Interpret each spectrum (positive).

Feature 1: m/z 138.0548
major [20-100%]: [81.936, 92.049 [C6H6N+ (CH2O2 lost)], 94.064 [C6H8N+ (CO2 lost)], 96.080, 138.054 [C7H8NO2+ precursor]]
moderate [5-20%]: [52.999, 56.046, 65.037 [C5H5+ (C2H3NO2 lost)], 67.058, 71.035, 78.033 [C5H4N+ (C2H4O2 lost)], 82.936, 83.928, 120.950]
Result: Composition C7H8NO2+; not identified further. Class: Pyridines and derivatives. Observed at 12 s.

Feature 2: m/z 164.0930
major [20-100%]: [164.093 [C7H10N5+ precursor]]
moderate [5-20%]: [71.061 [C3H7N2+ (C4H3N3 lost)], 120.044, 121.051 [C5H5N4+ (C2H5N lost)], 149.068, 162.076]
minor [0-5%]: [87.995, 95.043, 96.054 [C4H6N3+ (C3H4N2 lost)], 119.035, 120.997, 123.058, 135.069, 148.065]
Result: Tentative: 6-dimethylaminopurine (C7H9N5, [M+H]+), CN(C)c1ncnc2[nH]cnc12, or a close isomer. Compound class: Imidazopyrimidines. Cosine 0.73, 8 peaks. Observed at 55 s.

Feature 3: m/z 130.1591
major [20-100%]: [57.071 [C4H9+ (C4H11N lost)], 74.097 [C4H12N+ (C4H8 lost)], 130.159 [C8H20N+ precursor]]
moderate [5-20%]: [58.063, 60.081 [C3H10N+ (C5H10 lost)], 73.027, 86.093, 89.060]
minor [0-5%]: [60.058, 74.032, 82.044, 87.044, 91.052, 104.051]
Result: Composition C8H20N+; not identified further. Class: Organonitrogen compounds. Observed at 59 s.

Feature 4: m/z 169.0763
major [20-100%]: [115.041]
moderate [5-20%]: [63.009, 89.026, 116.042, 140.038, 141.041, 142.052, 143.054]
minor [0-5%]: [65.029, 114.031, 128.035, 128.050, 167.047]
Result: Ion C11H9N2+, likely [M+H]+ of C11H8N2; structure open. Observed at 64 s.
Possible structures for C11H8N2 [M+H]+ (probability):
  Norharman, c1ccc2c(c1)[nH]c1cnccc12, p=38%
  5-Carboline, c1ccc2c(c1)[nH]c1ccncc12, p=5%
  Carboline, c1ccc2c(c1)[nH]c1ncccc12, p=4%
  N#CC1C2=CC=NC2=CC2=CCC21, p=3%
  something else, p=50%

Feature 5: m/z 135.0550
major [20-100%]: [68.013 [C3H2NO+ (C4H5N lost)], 68.050 [C4H6N+ (C3HNO lost)], 81.936, 92.049 [C6H6N+ (HNCO lost)], 94.028 [C5H4NO+ (C2H3N lost)]]
moderate [5-20%]: [53.038 [C4H5+ (C3H2N2O lost)], 55.934, 65.038 [C5H5+ (C2H2N2O lost)], 80.048 [C5H6N+ (C2HNO lost)], 91.055, 94.064, 96.042, 110.033, 111.040]
Result: Composition C7H7N2O+; not identified further. Observed at 78 s.

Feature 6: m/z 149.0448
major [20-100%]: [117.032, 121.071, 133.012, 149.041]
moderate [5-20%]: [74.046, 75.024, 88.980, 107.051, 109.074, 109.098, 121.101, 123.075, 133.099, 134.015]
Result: Unknown. Observed at 79 s.

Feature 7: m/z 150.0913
major [20-100%]: [67.053 [C5H7+ (C4H5NO lost)], 77.035, 80.049 [C5H6N+ (C4H6O lost)], 82.028 [C4H4NO+ (C5H8 lost)], 105.070 [C8H9+ (CH3NO lost)]]
moderate [5-20%]: [57.042, 81.052, 93.056, 106.060, 108.077, 109.073, 111.056, 133.074, 150.090 [C9H12NO+ precursor]]
Result: Composition C9H12NO+; not identified further. Observed at 85 s.
Possible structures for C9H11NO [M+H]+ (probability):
  3,4-Dihydro-5-(5-methyl-2-furanyl)-2H-pyrrole, Cc1ccc(C2=NCCC2)o1, p=5%
  5-acetyl-2,3-dihydro-1H-pyrrolizine, CC(=O)c1ccc2n1CCC2, p=5%
  something else, p=90%

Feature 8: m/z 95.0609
major [20-100%]: [51.023 [C4H3+ (CH4N2 lost)], 52.031, 67.041, 68.049 [C4H6N+ (HCN lost)], 78.032 [C5H4N+ (NH3 lost)], 79.039, 95.060 [C5H7N2+ precursor]]
moderate [5-20%]: [53.038 [C4H5+ (CH2N2 lost)], 54.034, 55.053 [C4H7+ (CN2 lost)], 57.046 [C2H5N2+ (C3H2 lost)]]
minor [0-5%]: [54.946, 65.037, 69.052]
Result: Composition C5H7N2+; not identified further. Observed at 103 s.

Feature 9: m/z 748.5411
major [20-100%]: [89.060 [C4H9O2+], 133.085 [C6H13O3+], 748.542 [C36H78NO14+ precursor]]
moderate [5-20%]: [57.070 [C4H9+], 71.085 [C5H11+], 85.101 [C6H13+], 87.045 [C4H7O2+], 117.089 [C6H13O2+], 177.110, 229.217 [C14H29O2+], 273.243 [C16H33O3+], 731.515 [C36H75O14+ (NH3 lost)], 732.517, 733.514]
Result: Ion C36H78NO14+, likely [M+NH4]+ of C36H74O14; structure open. Class: Organooxygen compounds. Observed at 137 s.
Possible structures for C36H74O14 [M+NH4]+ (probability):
  CCCCCCCCCCOCCOCCOCCOCCOCCOCCOCCOCCOCCOCCOCCOCCOCCO, p=46%
  something else, p=54%

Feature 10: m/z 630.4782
major [20-100%]: [89.060 [C4H9O2+], 117.091 [C6H13O2+], 133.086 [C6H13O3+], 177.111 [C8H17O4+], 243.232 [C15H31O2+], 613.454 [C31H65O11+ (NH3 lost)], 614.452, 630.481 [C31H68NO11+ precursor]]
moderate [5-20%]: [57.070 [C4H9+], 85.101 [C6H13+], 221.138 [C10H21O5+], 265.162 [C12H25O6+], 287.259 [C17H35O3+], 459.281]
Result: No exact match. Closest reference: Polidocanol, CCCCCCCCCCCCOCCOCCOCCOCCOCCOCCOCCOCCOCCO ([M+NH4]+ 600.4681), shifted by +30.0106 (+CH2O). Ion C31H68NO11+, neutral C31H64O11. Treat the relationship as a lead only. Observed at 145 s.

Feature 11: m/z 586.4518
major [20-100%]: [586.456 [C29H64NO10+ precursor]]
moderate [5-20%]: [85.102 [C6H13+], 89.059 [C4H9O2+], 133.085 [C6H13O3+], 569.426 [C29H61O10+ (NH3 lost)], 570.423 [C28H60NO10+ (CH4 lost)]]
minor [0-5%]: [57.071 [C4H9+], 71.087 [C5H11+], 90.061, 117.096, 177.113 [C8H17O4+], 200.106 [C13H14NO+], 503.345, 573.379]
Result: Composition C29H64NO10+; not identified further. Class: Organooxygen compounds. Observed at 146 s.

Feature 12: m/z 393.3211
major [20-100%]: [85.097, 89.058, 133.086, 177.113, 239.144, 393.321 [C21H45O6+ precursor]]
moderate [5-20%]: [57.068, 111.115 [C8H15+], 135.098, 151.096 [C6H15O4+], 155.178 [C11H23+], 195.123 [C8H19O5+], 199.201, 287.270]
Result: Ion C21H45O6+, likely [M+H]+ of C21H44O6; structure open. Class: Organooxygen compounds. Observed at 150 s.
Possible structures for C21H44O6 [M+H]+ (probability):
  2-[2-[2-[2-(2-undecoxyethoxy)ethoxy]ethoxy]ethoxy]ethanol, CCCCCCCCCCCOCCOCCOCCOCCOCCO, p=46%
  CC(C)CCCCCCCCOCCOCCOCCOCCOCCO, p=8%
  something else, p=46%

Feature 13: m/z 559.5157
major [20-100%]: [559.516 [C34H68N2NaO2+ precursor]]
minor [0-5%]: [80.948, 147.089 [C7H12N2Na+], 287.195, 417.122]
Result: Ion C34H68N2NaO2+, likely [M+Na]+ of C34H68N2O2; structure open. Class: Fatty Acyls. Another ion of the same compound would help confirm this. Observed at 219 s.

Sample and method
Species: Antarctic bacteria
Mass spectrometer: Agilent QTOF
Medium: SCA
Treatment: sodium nitroprusside (SNP)
Study: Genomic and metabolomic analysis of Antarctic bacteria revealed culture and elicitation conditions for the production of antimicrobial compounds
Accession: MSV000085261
